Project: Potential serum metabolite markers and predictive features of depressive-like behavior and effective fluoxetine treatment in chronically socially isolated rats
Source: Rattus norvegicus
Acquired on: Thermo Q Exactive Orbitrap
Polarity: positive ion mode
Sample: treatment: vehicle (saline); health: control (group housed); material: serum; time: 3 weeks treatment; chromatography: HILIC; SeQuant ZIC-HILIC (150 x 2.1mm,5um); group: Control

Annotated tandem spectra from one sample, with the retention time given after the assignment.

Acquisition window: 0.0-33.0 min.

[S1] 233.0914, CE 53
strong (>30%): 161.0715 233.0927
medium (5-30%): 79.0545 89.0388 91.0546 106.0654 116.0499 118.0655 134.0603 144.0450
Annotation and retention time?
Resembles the [M+H]+ spectrum of a known compound (O=C(O)CCn1cnc2ccccc2c1=O, m/z 219.0764); the precursor differs by +CH2. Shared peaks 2, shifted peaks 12. Likely C12H12N2O3, observed as [M+H]+. Likely change: one more CH2 (methylated form or homolog). Treat the relationship as a lead only. Eluted at 1.39 min.
Annotated peaks: 79.0545 = C6H7+; 89.0388 = C7H5+; 91.0546 = C7H7+; 106.0654 = C7H8N+; 116.0499 = C8H6N+; 118.0655 = C8H8N+; 134.0603 = C8H8NO+ (loss of C4H5NO2); 144.0450 = C9H6NO+ (loss of C3H7NO2); 161.0715 = C9H9N2O+ (loss of C3H4O2); 233.0927 = C12H13N2O3+ (precursor)

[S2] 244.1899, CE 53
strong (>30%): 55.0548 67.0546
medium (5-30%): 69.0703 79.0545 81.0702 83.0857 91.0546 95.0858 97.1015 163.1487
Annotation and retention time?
Composition C13H26NO3+; not identified further. Eluted at 0.95 min.
Annotated peaks: 55.0548 = C4H7+; 67.0546 = C5H7+; 69.0703 = C5H9+; 79.0545 = C6H7+; 81.0702 = C6H9+; 83.0857 = C6H11+; 91.0546 = C7H7+; 95.0858 = C7H11+; 97.1015 = C7H13+; 163.1487 = C12H19+ (loss of CH7NO3)

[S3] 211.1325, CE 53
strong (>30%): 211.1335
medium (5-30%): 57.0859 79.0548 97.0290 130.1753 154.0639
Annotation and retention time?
Composition C12H19O3+; not identified further. Eluted at 0.71 min.
Annotated peaks: 79.0548 = C6H7+; 97.0290 = C5H5O2+; 154.0639 = C8H10O3+•; 211.1335 = C12H19O3+ (precursor)
Structure candidates for C12H18O3 [M+H]+, most likely first: 3-ethyl-4-hydroxy-6-(3-methylbutyl)pyran-2-one, CCc1c(O)cc(CCC(C)C)oc1=O (12%); 3-hydroxy-4-(1-hydroxycyclohexyl)cyclohex-2-en-1-one, O=C1C=C(O)C(C2(O)CCCCC2)CC1 (5%); O=C1C=C(O)CCC1C1(O)CCCCC1 (4%); other (79%)

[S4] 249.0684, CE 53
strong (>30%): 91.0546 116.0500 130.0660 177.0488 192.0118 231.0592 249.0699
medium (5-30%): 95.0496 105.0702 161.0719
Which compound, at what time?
C12H13N2O2S+ fits the precursor and fragments; [M+H]+ of C12H12N2O2S. Structure not assigned. Eluted at 1.01 min.
Annotated peaks: 91.0546 = C7H7+; 95.0496 = C6H7O+; 105.0702 = C8H9+; 116.0500 = C8H6N+; 130.0660 = C9H8N+; 161.0719 = C9H9N2O+ (loss of C3H4OS); 177.0488 = C9H9N2S+ (loss of C3H4O2); 192.0118 = C9H6NO2S+ (loss of C3H7N); 231.0592 = C12H11N2OS+ (loss of H2O); 249.0699 = C12H13N2O2S+ (precursor)

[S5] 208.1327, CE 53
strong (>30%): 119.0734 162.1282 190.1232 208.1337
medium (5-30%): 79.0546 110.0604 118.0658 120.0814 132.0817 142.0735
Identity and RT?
Composition C12H18NO2+; not identified further. Eluted at 1.61 min.
Annotated peaks: 79.0546 = C6H7+; 110.0604 = C6H8NO+ (loss of C6H10O); 118.0658 = C8H8N+ (loss of C4H10O2); 119.0734 = C8H9N+•; 120.0814 = C8H10N+ (loss of C4H8O2); 132.0817 = C9H10N+ (loss of C3H8O2); 162.1282 = C11H16N+ (loss of CH2O2); 190.1232 = C12H16NO+ (loss of H2O); 208.1337 = C12H18NO2+ (precursor)

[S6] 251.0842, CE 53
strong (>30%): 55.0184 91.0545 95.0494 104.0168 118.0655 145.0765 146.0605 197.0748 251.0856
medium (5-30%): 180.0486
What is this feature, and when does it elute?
Ion C12H15N2O2S+, likely [M+H]+ of C12H14N2O2S; structure open. Eluted at 1.05 min.
Annotated peaks: 55.0184 = C3H3O+; 91.0545 = C7H7+; 95.0494 = C6H7O+; 104.0168 = C3H6NOS+; 118.0655 = C8H8N+; 145.0765 = C9H9N2+; 146.0605 = C9H8NO+; 180.0486 = C9H10NOS+ (loss of C3H5NO); 197.0748 = C9H13N2OS+ (loss of C3H2O); 251.0856 = C12H15N2O2S+ (precursor)

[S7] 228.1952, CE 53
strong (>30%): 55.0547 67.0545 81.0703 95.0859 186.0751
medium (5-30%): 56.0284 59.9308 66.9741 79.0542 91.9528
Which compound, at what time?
Composition C13H26NO2+; not identified further. Eluted at 1.04 min.
Annotated peaks: 55.0547 = C4H7+; 67.0545 = C5H7+; 79.0542 = C6H7+; 81.0703 = C6H9+; 95.0859 = C7H11+

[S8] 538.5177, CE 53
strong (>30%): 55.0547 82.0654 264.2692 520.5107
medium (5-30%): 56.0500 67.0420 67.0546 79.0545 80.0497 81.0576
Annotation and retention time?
ceramide; Cer 18:1;O2/16:0; C34H67NO3; [M+H]+. Eluted at 0.94 min.
Annotated peaks: 55.0547 = C4H7+; 56.0500 = C3H6N+; 67.0546 = C5H7+; 79.0545 = C6H7+; 80.0497 = C5H6N+; 82.0654 = C5H8N+; 264.2692 = C18H34N+; 520.5107 = C34H66NO2+ (loss of H2O)

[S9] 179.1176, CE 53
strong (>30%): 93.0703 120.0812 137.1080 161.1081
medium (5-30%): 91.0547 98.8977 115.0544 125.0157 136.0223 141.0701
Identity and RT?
Composition C10H15N2O+; not identified further. Eluted at 1.28 min.
Annotated peaks: 91.0547 = C7H7+ (loss of C3H8N2O); 93.0703 = C7H9+ (loss of C3H6N2O); 115.0544 = C9H7+ (loss of CH8N2O); 120.0812 = C8H10N+ (loss of C2H5NO); 137.1080 = C8H13N2+ (loss of C2H2O); 161.1081 = C10H13N2+ (loss of H2O)

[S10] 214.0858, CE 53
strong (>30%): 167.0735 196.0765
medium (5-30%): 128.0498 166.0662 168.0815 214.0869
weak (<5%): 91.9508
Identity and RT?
Ion C13H12NO2+, likely [M+H]+ of C13H11NO2; structure open. Eluted at 1.28 min.
Annotated peaks: 128.0498 = C9H6N+ (loss of C4H6O2); 166.0662 = C12H8N+ (loss of CH4O2); 167.0735 = C12H9N+•; 168.0815 = C12H10N+ (loss of CH2O2); 196.0765 = C13H10NO+ (loss of H2O); 214.0869 = C13H12NO2+ (precursor)
Structure candidates for C13H11NO2 [M+H]+, most likely first: 1-quinolin-2-ylcyclopropane-1-carboxylic acid, O=C(O)C1(c2ccc3ccccc3n2)CC1 (10%); N-phenylanthranilic acid, O=C(O)c1ccccc1Nc1ccccc1 (8%); other (82%)

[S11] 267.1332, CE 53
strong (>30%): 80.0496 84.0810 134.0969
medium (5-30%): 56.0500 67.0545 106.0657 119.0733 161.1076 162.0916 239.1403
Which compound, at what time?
Ion C13H19N2O4+, likely [M+H]+ of C13H18N2O4; structure open. Eluted at 1.44 min.
Annotated peaks: 56.0500 = C3H6N+; 67.0545 = C5H7+; 80.0496 = C5H6N+; 84.0810 = C5H10N+; 106.0657 = C7H8N+; 134.0969 = C9H12N+; 161.1076 = C10H13N2+; 162.0916 = C10H12NO+; 239.1403 = C12H19N2O3+ (loss of CO)
Structure candidates for C13H18N2O4 [M+H]+, most likely first: CC(=O)NC(CCCCn1cccc1C=O)C(=O)O (in silico) (22%); other (78%)

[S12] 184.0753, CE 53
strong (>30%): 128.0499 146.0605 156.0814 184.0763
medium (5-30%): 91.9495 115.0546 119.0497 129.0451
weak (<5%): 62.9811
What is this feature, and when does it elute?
Composition C12H10NO+; not identified further. Eluted at 1.33 min.
Annotated peaks: 115.0546 = C9H7+ (loss of C3H3NO); 119.0497 = C8H7O+ (loss of C4H3N); 128.0499 = C9H6N+ (loss of C3H4O); 146.0605 = C9H8NO+ (loss of C3H2); 156.0814 = C11H10N+ (loss of CO); 184.0763 = C12H10NO+ (precursor)

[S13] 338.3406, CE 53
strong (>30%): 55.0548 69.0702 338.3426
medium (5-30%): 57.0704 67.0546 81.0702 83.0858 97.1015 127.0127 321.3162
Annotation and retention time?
Tentative: FA 22:1 amide (C22H43NO, [M+H]+). Double-bond position and branching are not determined. Eluted at 0.94 min.
Annotated peaks: 55.0548 = C4H7+; 57.0704 = C4H9+; 67.0546 = C5H7+; 69.0702 = C5H9+; 81.0702 = C6H9+; 83.0858 = C6H11+; 97.1015 = C7H13+; 321.3162 = C22H41O+ (loss of NH3); 338.3426 = C22H44NO+ (precursor)

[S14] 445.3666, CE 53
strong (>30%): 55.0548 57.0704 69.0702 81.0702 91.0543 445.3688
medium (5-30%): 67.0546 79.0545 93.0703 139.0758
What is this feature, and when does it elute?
Composition C29H49O3+; not identified further. Eluted at 0.89 min.
Annotated peaks: 55.0548 = C4H7+; 57.0704 = C4H9+; 67.0546 = C5H7+; 69.0702 = C5H9+; 79.0545 = C6H7+; 81.0702 = C6H9+; 91.0543 = C7H7+; 93.0703 = C7H9+; 139.0758 = C8H11O2+; 445.3688 = C29H49O3+ (precursor)

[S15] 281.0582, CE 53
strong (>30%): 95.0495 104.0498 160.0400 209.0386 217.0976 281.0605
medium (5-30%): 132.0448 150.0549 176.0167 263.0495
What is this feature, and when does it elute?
C12H13N2O4S+ fits the precursor and fragments; [M+H]+ of C12H12N2O4S. Structure not assigned. Eluted at 1.56 min.
Annotated peaks: 95.0495 = C6H7O+; 104.0498 = C7H6N+; 132.0448 = C8H6NO+; 150.0549 = C8H8NO2+; 160.0400 = C9H6NO2+; 176.0167 = C9H6NOS+; 209.0386 = C9H9N2O2S+ (loss of C3H4O2); 217.0976 = C12H13N2O2+ (loss of O2S); 263.0495 = C12H11N2O3S+ (loss of H2O); 281.0605 = C12H13N2O4S+ (precursor)

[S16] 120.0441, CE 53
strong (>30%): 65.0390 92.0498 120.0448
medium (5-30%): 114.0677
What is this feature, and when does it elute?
Ion C7H6NO+, likely [M+H]+ of C7H5NO; structure open. Eluted at 1.34 min.
Annotated peaks: 65.0390 = C5H5+ (loss of C2HNO); 92.0498 = C6H6N+ (loss of CO); 120.0448 = C7H6NO+ (precursor)
Structure candidates for C7H5NO [M+H]+, most likely first: Benzoxazole, c1ccc2ocnc2c1 (14%); Anthranil, c1ccc2nocc2c1 (5%); 2-Hydroxybenzonitrile, N#Cc1ccccc1O (5%); other (76%)

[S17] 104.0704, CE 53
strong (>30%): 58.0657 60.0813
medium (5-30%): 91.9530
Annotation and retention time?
Ion C4H10NO2+, likely [M+H]+ of C4H9NO2; structure open. Eluted at 0.30 min.
Annotated peaks: 58.0657 = C3H8N+ (loss of CH2O2); 60.0813 = C3H10N+ (loss of CO2)
Structure candidates for C4H9NO2 [M+H]+, most likely first: N-Ethylglycine, CCNCC(=O)O (26%); Dimethylglycine, CN(C)CC(=O)O (9%); 3-amino-1-hydroxybutan-2-one, CC(N)C(=O)CO (4%); Methyl L-alaninate, COC(=O)C(C)N (4%); other (57%)

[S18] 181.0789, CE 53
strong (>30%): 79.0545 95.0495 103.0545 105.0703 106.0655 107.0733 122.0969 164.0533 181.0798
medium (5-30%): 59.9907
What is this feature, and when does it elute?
Composition C9H13N2S+; not identified further. Likely class: Benzene and substituted derivatives. May be an in-source fragment. Eluted at 1.00 min.
Annotated peaks: 59.9907 = CH2NS+; 79.0545 = C6H7+; 103.0545 = C8H7+ (loss of CH6N2S); 105.0703 = C8H9+ (loss of CH4N2S); 106.0655 = C7H8N+ (loss of C2H5NS); 107.0733 = C7H9N+•; 122.0969 = C8H12N+ (loss of CHNS); 164.0533 = C9H10NS+ (loss of NH3); 181.0798 = C9H13N2S+ (precursor)

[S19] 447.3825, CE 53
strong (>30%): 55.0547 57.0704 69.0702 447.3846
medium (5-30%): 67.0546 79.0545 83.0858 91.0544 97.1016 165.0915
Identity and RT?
Composition C29H51O3+; not identified further. Eluted at 0.89 min.
Annotated peaks: 55.0547 = C4H7+; 57.0704 = C4H9+; 67.0546 = C5H7+; 69.0702 = C5H9+; 79.0545 = C6H7+; 83.0858 = C6H11+; 91.0544 = C7H7+; 97.1016 = C7H13+; 165.0915 = C10H13O2+; 447.3846 = C29H51O3+ (precursor)

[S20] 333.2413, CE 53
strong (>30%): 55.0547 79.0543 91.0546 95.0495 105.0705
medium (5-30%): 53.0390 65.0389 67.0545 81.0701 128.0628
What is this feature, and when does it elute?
Composition C21H33O3+; not identified further. Eluted at 0.99 min.
Annotated peaks: 53.0390 = C4H5+; 55.0547 = C4H7+; 65.0389 = C5H5+; 67.0545 = C5H7+; 79.0543 = C6H7+; 81.0701 = C6H9+; 91.0546 = C7H7+; 95.0495 = C6H7O+; 105.0705 = C8H9+; 128.0628 = C10H8+•
